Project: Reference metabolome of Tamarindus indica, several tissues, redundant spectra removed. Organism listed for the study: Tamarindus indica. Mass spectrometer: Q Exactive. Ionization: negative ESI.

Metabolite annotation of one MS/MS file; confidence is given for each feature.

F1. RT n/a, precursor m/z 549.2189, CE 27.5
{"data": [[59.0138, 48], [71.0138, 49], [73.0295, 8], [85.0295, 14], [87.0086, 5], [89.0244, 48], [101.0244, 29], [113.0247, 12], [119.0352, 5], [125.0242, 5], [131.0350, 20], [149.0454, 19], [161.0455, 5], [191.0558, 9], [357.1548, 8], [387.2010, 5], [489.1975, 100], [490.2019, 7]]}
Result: Likely formula C22H34O12 ([M+CH3COO]-, ion C24H37O14-).
Fragment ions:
59.0138 C2H3O2-
71.0138 C3H3O2-
73.0295 C3H5O2-
85.0295 C4H5O2-
87.0086 C3H3O3-
89.0244 C3H5O3-
101.0244 C4H5O3-
113.0247 C5H5O3-
119.0352 C4H7O4-
125.0242 C6H5O3-
131.0350 C5H7O4-
149.0454 C5H9O5-
161.0455 C6H9O5-
191.0558 C7H11O6-
489.1975 C22H33O12- (C2H4O2 lost)

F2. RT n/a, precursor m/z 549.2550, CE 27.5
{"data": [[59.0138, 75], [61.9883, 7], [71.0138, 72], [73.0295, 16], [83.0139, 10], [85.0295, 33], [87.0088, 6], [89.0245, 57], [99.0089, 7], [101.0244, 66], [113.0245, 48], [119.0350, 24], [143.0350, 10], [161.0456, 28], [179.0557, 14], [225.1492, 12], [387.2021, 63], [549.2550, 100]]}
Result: Composition C25H41O13-; not identified further.
Fragment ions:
59.0138 C2H3O2-
71.0138 C3H3O2-
73.0295 C3H5O2-
83.0139 C4H3O2-
85.0295 C4H5O2-
87.0088 C3H3O3-
89.0245 C3H5O3-
99.0089 C4H3O3-
101.0244 C4H5O3-
113.0245 C5H5O3-
119.0350 C4H7O4-
143.0350 C6H7O4-
161.0456 C6H9O5-
179.0557 C6H11O6-
225.1492 C13H21O3-
387.2021 C19H31O8-
549.2550 C25H41O13- precursor

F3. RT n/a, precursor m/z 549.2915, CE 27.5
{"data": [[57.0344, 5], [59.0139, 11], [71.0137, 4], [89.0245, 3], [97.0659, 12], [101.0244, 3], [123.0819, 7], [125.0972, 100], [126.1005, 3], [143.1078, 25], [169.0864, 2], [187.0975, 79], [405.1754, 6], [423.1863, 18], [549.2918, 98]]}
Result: Likely formula C26H46O12 ([M-H]-, ion C26H45O12-).
Fragment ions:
57.0344 C3H5O-
59.0139 C2H3O2-
97.0659 C6H9O-
123.0819 C8H11O-
125.0972 C8H13O-
143.1078 C8H15O2-
187.0975 C9H15O4-
549.2918 C26H45O12- precursor

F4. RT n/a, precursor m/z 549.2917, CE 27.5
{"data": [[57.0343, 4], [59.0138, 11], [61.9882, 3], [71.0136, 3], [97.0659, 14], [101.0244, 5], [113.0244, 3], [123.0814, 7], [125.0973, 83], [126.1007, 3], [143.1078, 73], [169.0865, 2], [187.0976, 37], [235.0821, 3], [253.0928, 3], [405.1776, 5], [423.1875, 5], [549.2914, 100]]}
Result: Composition C26H45O12-; not identified further.
Fragment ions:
57.0343 C3H5O-
59.0138 C2H3O2-
97.0659 C6H9O-
101.0244 C4H5O3-
123.0814 C8H11O-
125.0973 C8H13O-
143.1078 C8H15O2-
187.0976 C9H15O4-
405.1776 C18H29O10-
423.1875 C18H31O11-
549.2914 C26H45O12- precursor

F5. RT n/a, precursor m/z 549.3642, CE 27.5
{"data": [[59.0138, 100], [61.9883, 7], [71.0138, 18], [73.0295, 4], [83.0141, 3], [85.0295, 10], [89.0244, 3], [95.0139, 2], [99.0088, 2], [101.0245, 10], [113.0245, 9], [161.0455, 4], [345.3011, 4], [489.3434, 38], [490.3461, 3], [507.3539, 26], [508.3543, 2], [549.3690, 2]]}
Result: Composition C28H53O10-; not identified further.
Fragment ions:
59.0138 C2H3O2-
71.0138 C3H3O2-
73.0295 C3H5O2-
85.0295 C4H5O2-
101.0245 C4H5O3-
113.0245 C5H5O3-
161.0455 C6H9O5-
489.3434 C26H49O8- (C2H4O2 lost)
507.3539 C26H51O9- (C2H2O lost)
549.3690 C28H53O10- precursor

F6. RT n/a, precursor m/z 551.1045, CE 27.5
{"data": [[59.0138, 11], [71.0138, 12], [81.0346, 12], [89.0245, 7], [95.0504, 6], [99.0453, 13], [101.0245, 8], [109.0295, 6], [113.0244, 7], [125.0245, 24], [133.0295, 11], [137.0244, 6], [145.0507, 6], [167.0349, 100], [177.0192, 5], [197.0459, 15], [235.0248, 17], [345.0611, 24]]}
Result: Ion formula probably C24H23O15-.
Fragment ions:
59.0138 C2H3O2-
71.0138 C3H3O2-
81.0346 C5H5O-
89.0245 C3H5O3-
95.0504 C6H7O-
99.0453 C5H7O2-
101.0245 C4H5O3-
109.0295 C6H5O2-
113.0244 C5H5O3-
125.0245 C6H5O3-
133.0295 C8H5O2-
137.0244 C7H5O3-
145.0507 C6H9O4-
167.0349 C8H7O4-
177.0192 C9H5O4-
197.0459 C9H9O5-
235.0248 C11H7O6-
345.0611 C17H13O8-

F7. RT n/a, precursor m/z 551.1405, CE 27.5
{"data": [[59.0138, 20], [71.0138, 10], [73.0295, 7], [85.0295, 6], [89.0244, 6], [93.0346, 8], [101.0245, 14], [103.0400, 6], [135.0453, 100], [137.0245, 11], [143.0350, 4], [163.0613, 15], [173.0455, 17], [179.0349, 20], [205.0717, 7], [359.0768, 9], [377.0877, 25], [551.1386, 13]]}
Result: Likely formula C25H28O14 ([M-H]-, ion C25H27O14-).
Fragment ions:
59.0138 C2H3O2-
71.0138 C3H3O2-
73.0295 C3H5O2-
85.0295 C4H5O2-
89.0244 C3H5O3-
93.0346 C6H5O-
101.0245 C4H5O3-
103.0400 C4H7O3-
135.0453 C8H7O2-
137.0245 C7H5O3-
143.0350 C6H7O4-
163.0613 C6H11O5-
173.0455 C7H9O5-
179.0349 C9H7O4-
205.0717 C8H13O6-
359.0768 C18H15O8-
377.0877 C18H17O9-
551.1386 C25H27O14- precursor

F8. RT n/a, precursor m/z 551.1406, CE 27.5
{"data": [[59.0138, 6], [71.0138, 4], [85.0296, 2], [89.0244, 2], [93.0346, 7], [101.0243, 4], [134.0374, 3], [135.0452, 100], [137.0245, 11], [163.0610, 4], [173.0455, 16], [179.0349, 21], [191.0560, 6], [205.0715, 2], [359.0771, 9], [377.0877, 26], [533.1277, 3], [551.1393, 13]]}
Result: Likely formula C25H28O14 ([M-H]-, ion C25H27O14-).
Fragment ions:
59.0138 C2H3O2-
93.0346 C6H5O-
135.0452 C8H7O2-
137.0245 C7H5O3-
163.0610 C6H11O5-
173.0455 C7H9O5-
179.0349 C9H7O4-
191.0560 C7H11O6-
359.0771 C18H15O8-
377.0877 C18H17O9-
551.1393 C25H27O14- precursor

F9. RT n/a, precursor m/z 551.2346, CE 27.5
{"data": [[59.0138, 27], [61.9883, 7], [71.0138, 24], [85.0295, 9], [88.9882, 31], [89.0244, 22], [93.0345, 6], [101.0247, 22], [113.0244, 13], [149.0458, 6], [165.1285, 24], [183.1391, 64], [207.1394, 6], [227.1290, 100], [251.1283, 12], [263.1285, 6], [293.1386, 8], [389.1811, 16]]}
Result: Likely formula C24H40O14 ([M-H]-, ion C24H39O14-).
Fragment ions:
59.0138 C2H3O2-
71.0138 C3H3O2-
85.0295 C4H5O2-
88.9882 C2HO4-
89.0244 C3H5O3-
93.0345 C6H5O-
101.0247 C4H5O3-
113.0244 C5H5O3-
149.0458 C5H9O5-
165.1285 C11H17O-
183.1391 C11H19O2-
207.1394 C13H19O2-
227.1290 C12H19O4-
251.1283 C14H19O4-
263.1285 C15H19O4-

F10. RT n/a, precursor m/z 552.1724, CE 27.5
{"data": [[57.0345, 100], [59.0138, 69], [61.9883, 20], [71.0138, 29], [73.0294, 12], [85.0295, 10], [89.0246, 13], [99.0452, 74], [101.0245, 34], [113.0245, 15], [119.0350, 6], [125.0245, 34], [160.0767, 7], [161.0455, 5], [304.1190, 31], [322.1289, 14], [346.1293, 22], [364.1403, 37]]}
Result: Ion formula probably C25H30NO13-.
Fragment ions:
57.0345 C3H5O-
59.0138 C2H3O2-
71.0138 C3H3O2-
73.0294 C3H5O2-
85.0295 C4H5O2-
89.0246 C3H5O3-
99.0452 C5H7O2-
101.0245 C4H5O3-
113.0245 C5H5O3-
119.0350 C4H7O4-
125.0245 C6H5O3-
160.0767 C10H10NO-
161.0455 C6H9O5-
304.1190 C16H18NO5-
346.1293 C18H20NO6-
364.1403 C18H22NO7-

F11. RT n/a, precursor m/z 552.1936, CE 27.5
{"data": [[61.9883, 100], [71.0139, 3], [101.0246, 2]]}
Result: Level 4: C22H34NO15-.

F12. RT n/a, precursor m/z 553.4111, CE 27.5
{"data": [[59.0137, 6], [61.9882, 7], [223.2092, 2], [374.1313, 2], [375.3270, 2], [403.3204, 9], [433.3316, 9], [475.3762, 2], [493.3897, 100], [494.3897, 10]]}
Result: Composition C32H57O7-; not identified further.
Fragment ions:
59.0137 C2H3O2-
493.3897 C30H53O5- (C2H4O2 lost)

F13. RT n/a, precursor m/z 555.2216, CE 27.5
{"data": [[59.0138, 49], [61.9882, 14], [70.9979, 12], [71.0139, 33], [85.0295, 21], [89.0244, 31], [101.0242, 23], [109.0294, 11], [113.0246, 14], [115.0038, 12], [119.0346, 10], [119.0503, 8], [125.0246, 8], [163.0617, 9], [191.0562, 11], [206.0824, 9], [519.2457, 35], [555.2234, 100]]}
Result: Composition C24H40ClO12-; not identified further.
Fragment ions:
59.0138 C2H3O2-
71.0139 C3H3O2-
85.0295 C4H5O2-
89.0244 C3H5O3-
101.0242 C4H5O3-
109.0294 C6H5O2-
113.0246 C5H5O3-
115.0038 C4H3O4-
119.0346 C4H7O4-
119.0503 C8H7O-
125.0246 C6H5O3-
163.0617 C6H11O5-
191.0562 C7H11O6-
519.2457 C24H39O12- (HCl lost)
555.2234 C24H40ClO12- precursor

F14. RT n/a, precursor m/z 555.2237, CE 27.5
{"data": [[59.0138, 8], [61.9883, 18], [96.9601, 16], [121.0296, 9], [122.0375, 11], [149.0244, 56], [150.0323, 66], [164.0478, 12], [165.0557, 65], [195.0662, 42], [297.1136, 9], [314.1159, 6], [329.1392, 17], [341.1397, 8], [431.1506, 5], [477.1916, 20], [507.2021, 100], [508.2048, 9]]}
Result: Composition C30H35O10-; not identified further.
Fragment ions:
59.0138 C2H3O2-
121.0296 C7H5O2-
122.0375 C7H6O2-•
149.0244 C8H5O3-
150.0323 C8H6O3-•
164.0478 C9H8O3-•
165.0557 C9H9O3-
195.0662 C10H11O4-
297.1136 C18H17O4-
329.1392 C19H21O5-
341.1397 C20H21O5-
477.1916 C28H29O7- (C2H6O3 lost)
507.2021 C29H31O8- (CH4O2 lost)

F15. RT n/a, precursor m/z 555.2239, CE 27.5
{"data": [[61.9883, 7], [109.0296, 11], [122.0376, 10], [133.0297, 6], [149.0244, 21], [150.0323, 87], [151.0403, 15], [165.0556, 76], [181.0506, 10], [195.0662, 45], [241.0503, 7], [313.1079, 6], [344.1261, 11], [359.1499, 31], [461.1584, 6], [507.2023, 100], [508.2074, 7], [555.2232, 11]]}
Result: Composition C30H35O10-; not identified further.
Fragment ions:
109.0296 C6H5O2-
122.0376 C7H6O2-•
133.0297 C8H5O2-
149.0244 C8H5O3-
150.0323 C8H6O3-•
151.0403 C8H7O3-
165.0556 C9H9O3-
181.0506 C9H9O4-
195.0662 C10H11O4-
241.0503 C14H9O4-
313.1079 C18H17O5-
344.1261 C19H20O6-•
359.1499 C20H23O6-
507.2023 C29H31O8- (CH4O2 lost)
555.2232 C30H35O10- precursor

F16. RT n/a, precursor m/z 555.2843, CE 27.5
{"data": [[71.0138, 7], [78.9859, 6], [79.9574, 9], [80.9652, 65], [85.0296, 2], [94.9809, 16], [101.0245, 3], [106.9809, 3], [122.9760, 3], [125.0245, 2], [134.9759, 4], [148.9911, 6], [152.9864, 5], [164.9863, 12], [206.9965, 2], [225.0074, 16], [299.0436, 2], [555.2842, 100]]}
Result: Composition C25H47O11S-; not identified further. Likely class: Glycerolipids.
Fragment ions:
71.0138 C3H3O2-
78.9859 CH3O2S-
80.9652 HO3S-
94.9809 CH3O3S-
101.0245 C4H5O3-
106.9809 C2H3O3S-
122.9760 C2H3O4S-
134.9759 C3H3O4S-
148.9911 C4H5O4S-
152.9864 C3H5O5S-
164.9863 C4H5O5S-
225.0074 C6H9O7S-
555.2842 C25H47O11S- precursor

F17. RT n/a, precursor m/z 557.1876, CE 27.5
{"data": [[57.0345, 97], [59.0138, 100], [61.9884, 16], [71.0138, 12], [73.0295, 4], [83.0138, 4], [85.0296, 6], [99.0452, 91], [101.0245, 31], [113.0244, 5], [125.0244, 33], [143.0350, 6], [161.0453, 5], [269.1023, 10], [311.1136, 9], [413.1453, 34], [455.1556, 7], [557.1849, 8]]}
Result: Composition C25H33O14-; not identified further. Likely class: Saccharolipids.
Fragment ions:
57.0345 C3H5O-
59.0138 C2H3O2-
71.0138 C3H3O2-
73.0295 C3H5O2-
83.0138 C4H3O2-
85.0296 C4H5O2-
99.0452 C5H7O2-
101.0245 C4H5O3-
113.0244 C5H5O3-
125.0244 C6H5O3-
143.0350 C6H7O4-
161.0453 C6H9O5-
311.1136 C15H19O7-
413.1453 C19H25O10-
455.1556 C21H27O11-
557.1849 C25H33O14- precursor

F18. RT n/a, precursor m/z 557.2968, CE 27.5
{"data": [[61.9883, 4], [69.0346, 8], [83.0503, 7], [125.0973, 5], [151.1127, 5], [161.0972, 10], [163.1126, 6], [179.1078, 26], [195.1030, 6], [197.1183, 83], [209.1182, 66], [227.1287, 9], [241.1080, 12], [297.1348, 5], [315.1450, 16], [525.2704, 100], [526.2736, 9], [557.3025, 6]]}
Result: Composition C28H45O11-; not identified further.
Fragment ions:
69.0346 C4H5O-
83.0503 C5H7O-
125.0973 C8H13O-
151.1127 C10H15O-
161.0972 C11H13O-
163.1126 C11H15O-
179.1078 C11H15O2-
195.1030 C11H15O3-
197.1183 C11H17O3-
209.1182 C12H17O3-
227.1287 C12H19O4-
241.1080 C12H17O5-
297.1348 C15H21O6-
315.1450 C15H23O7-
525.2704 C27H41O10- (CH4O lost)
557.3025 C28H45O11- precursor

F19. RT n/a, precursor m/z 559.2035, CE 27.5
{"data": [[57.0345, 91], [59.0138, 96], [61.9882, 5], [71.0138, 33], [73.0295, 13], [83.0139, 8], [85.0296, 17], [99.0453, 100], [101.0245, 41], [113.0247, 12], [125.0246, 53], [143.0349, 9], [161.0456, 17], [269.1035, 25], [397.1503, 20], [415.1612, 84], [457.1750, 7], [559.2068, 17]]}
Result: Composition C25H35O14-; not identified further.
Fragment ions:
57.0345 C3H5O-
59.0138 C2H3O2-
71.0138 C3H3O2-
73.0295 C3H5O2-
83.0139 C4H3O2-
85.0296 C4H5O2-
99.0453 C5H7O2-
101.0245 C4H5O3-
113.0247 C5H5O3-
125.0246 C6H5O3-
143.0349 C6H7O4-
161.0456 C6H9O5-
269.1035 C13H17O6-
397.1503 C19H25O9-
415.1612 C19H27O10-
559.2068 C25H35O14- precursor

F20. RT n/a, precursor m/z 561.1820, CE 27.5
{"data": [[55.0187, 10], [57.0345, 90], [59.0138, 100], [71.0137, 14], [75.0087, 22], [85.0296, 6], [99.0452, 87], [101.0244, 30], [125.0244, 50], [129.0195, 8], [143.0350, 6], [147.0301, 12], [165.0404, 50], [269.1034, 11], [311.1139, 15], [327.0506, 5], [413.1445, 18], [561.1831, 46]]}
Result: Composition C24H33O15-; not identified further.
Fragment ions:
55.0187 C3H3O-
57.0345 C3H5O-
59.0138 C2H3O2-
71.0137 C3H3O2-
75.0087 C2H3O3-
85.0296 C4H5O2-
99.0452 C5H7O2-
101.0244 C4H5O3-
125.0244 C6H5O3-
129.0195 C5H5O4-
143.0350 C6H7O4-
147.0301 C5H7O5-
165.0404 C5H9O6-
269.1034 C13H17O6-
311.1139 C15H19O7-
561.1831 C24H33O15- precursor

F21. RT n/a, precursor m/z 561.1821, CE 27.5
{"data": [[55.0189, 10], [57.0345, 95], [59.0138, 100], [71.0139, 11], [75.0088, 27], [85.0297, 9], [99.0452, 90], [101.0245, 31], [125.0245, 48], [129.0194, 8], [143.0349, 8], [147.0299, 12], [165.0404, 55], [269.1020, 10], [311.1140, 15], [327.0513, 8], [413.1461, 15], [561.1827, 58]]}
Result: Composition C24H33O15-; not identified further.
Fragment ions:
55.0189 C3H3O-
57.0345 C3H5O-
59.0138 C2H3O2-
71.0139 C3H3O2-
75.0088 C2H3O3-
85.0297 C4H5O2-
99.0452 C5H7O2-
101.0245 C4H5O3-
125.0245 C6H5O3-
129.0194 C5H5O4-
143.0349 C6H7O4-
147.0299 C5H7O5-
165.0404 C5H9O6-
311.1140 C15H19O7-
413.1461 C19H25O10-
561.1827 C24H33O15- precursor

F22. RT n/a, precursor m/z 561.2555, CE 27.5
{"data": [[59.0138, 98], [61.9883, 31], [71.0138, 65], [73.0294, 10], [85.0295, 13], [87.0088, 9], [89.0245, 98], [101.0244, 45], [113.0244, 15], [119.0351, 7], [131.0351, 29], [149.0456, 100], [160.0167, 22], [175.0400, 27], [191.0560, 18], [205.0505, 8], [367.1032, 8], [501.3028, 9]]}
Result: Composition C26H41O13-; not identified further.
Fragment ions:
59.0138 C2H3O2-
71.0138 C3H3O2-
73.0294 C3H5O2-
85.0295 C4H5O2-
87.0088 C3H3O3-
89.0245 C3H5O3-
101.0244 C4H5O3-
113.0244 C5H5O3-
119.0351 C4H7O4-
131.0351 C5H7O4-
149.0456 C5H9O5-
175.0400 C10H7O3-
191.0560 C7H11O6-
205.0505 C11H9O4-

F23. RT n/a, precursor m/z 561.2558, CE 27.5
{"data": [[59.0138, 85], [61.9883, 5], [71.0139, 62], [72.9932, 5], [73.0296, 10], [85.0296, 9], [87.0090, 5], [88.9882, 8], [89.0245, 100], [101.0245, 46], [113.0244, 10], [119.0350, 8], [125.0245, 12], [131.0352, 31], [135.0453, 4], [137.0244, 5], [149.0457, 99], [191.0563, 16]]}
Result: Composition C26H41O13-; not identified further.
Fragment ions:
59.0138 C2H3O2-
71.0139 C3H3O2-
72.9932 C2HO3-
73.0296 C3H5O2-
85.0296 C4H5O2-
87.0090 C3H3O3-
88.9882 C2HO4-
89.0245 C3H5O3-
101.0245 C4H5O3-
113.0244 C5H5O3-
119.0350 C4H7O4-
125.0245 C6H5O3-
131.0352 C5H7O4-
137.0244 C7H5O3-
149.0457 C5H9O5-
191.0563 C7H11O6-

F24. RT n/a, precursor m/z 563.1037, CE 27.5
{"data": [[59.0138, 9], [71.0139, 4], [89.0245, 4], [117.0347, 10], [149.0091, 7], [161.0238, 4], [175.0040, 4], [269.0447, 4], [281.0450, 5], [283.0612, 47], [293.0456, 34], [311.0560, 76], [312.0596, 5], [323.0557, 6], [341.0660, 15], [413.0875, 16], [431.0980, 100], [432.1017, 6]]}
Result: Likely formula C25H24O15 ([M-H]-, ion C25H23O15-).
Fragment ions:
59.0138 C2H3O2-
71.0139 C3H3O2-
117.0347 C8H5O-
149.0091 C4H5O6-
281.0450 C16H9O5-
283.0612 C16H11O5-
293.0456 C17H9O5-
311.0560 C17H11O6-
323.0557 C18H11O6-
413.0875 C21H17O9-
431.0980 C21H19O10-

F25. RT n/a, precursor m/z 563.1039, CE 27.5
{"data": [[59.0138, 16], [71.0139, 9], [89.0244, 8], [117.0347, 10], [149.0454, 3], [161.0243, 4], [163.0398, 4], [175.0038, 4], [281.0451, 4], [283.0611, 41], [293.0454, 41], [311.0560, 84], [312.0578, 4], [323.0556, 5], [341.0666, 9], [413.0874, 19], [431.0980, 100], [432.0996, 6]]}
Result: Likely formula C25H24O15 ([M-H]-, ion C25H23O15-).
Fragment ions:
59.0138 C2H3O2-
71.0139 C3H3O2-
89.0244 C3H5O3-
117.0347 C8H5O-
283.0611 C16H11O5-
293.0454 C17H9O5-
311.0560 C17H11O6-
323.0556 C18H11O6-
341.0666 C18H13O7-
413.0874 C21H17O9-
431.0980 C21H19O10-

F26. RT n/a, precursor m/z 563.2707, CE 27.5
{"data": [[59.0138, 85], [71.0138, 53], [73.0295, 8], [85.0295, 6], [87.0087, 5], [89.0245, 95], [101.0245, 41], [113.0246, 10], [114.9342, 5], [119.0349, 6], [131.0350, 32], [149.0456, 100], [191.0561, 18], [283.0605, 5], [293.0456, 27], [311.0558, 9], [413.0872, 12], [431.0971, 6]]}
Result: Composition C26H43O13-; not identified further.
Fragment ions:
59.0138 C2H3O2-
71.0138 C3H3O2-
73.0295 C3H5O2-
85.0295 C4H5O2-
87.0087 C3H3O3-
89.0245 C3H5O3-
101.0245 C4H5O3-
113.0246 C5H5O3-
119.0349 C4H7O4-
131.0350 C5H7O4-
149.0456 C5H9O5-
191.0561 C7H11O6-
293.0456 C17H9O5-

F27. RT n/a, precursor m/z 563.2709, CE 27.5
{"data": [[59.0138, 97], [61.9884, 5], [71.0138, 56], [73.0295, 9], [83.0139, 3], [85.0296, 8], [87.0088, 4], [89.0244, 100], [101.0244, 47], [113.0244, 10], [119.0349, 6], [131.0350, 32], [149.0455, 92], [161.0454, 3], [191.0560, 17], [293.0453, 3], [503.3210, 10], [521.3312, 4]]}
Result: Composition C26H43O13-; not identified further.
Fragment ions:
59.0138 C2H3O2-
71.0138 C3H3O2-
73.0295 C3H5O2-
85.0296 C4H5O2-
89.0244 C3H5O3-
101.0244 C4H5O3-
113.0244 C5H5O3-
119.0349 C4H7O4-
131.0350 C5H7O4-
149.0455 C5H9O5-
191.0560 C7H11O6-

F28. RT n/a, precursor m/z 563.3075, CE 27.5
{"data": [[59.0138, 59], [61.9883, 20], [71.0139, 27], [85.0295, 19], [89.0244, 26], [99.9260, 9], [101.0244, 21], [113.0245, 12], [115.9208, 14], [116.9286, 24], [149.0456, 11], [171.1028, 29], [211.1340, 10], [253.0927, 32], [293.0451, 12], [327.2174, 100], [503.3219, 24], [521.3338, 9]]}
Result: Composition C27H47O12-; not identified further.
Fragment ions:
59.0138 C2H3O2-
71.0139 C3H3O2-
85.0295 C4H5O2-
89.0244 C3H5O3-
101.0244 C4H5O3-
113.0245 C5H5O3-
149.0456 C5H9O5-
171.1028 C9H15O3-
211.1340 C12H19O3-
253.0927 C9H17O8-
327.2174 C18H31O5-

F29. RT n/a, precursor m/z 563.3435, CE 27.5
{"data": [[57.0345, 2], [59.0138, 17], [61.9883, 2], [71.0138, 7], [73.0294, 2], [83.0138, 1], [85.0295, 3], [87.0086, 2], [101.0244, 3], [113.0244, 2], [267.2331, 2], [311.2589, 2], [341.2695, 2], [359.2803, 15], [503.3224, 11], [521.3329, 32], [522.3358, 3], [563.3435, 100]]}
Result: Composition C28H51O11-; not identified further.
Fragment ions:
57.0345 C3H5O-
59.0138 C2H3O2-
71.0138 C3H3O2-
73.0294 C3H5O2-
83.0138 C4H3O2-
85.0295 C4H5O2-
87.0086 C3H3O3-
101.0244 C4H5O3-
113.0244 C5H5O3-
267.2331 C17H31O2-
311.2589 C19H35O3-
341.2695 C20H37O4-
359.2803 C20H39O5-
503.3224 C26H47O9- (C2H4O2 lost)
521.3329 C26H49O10- (C2H2O lost)
563.3435 C28H51O11- precursor
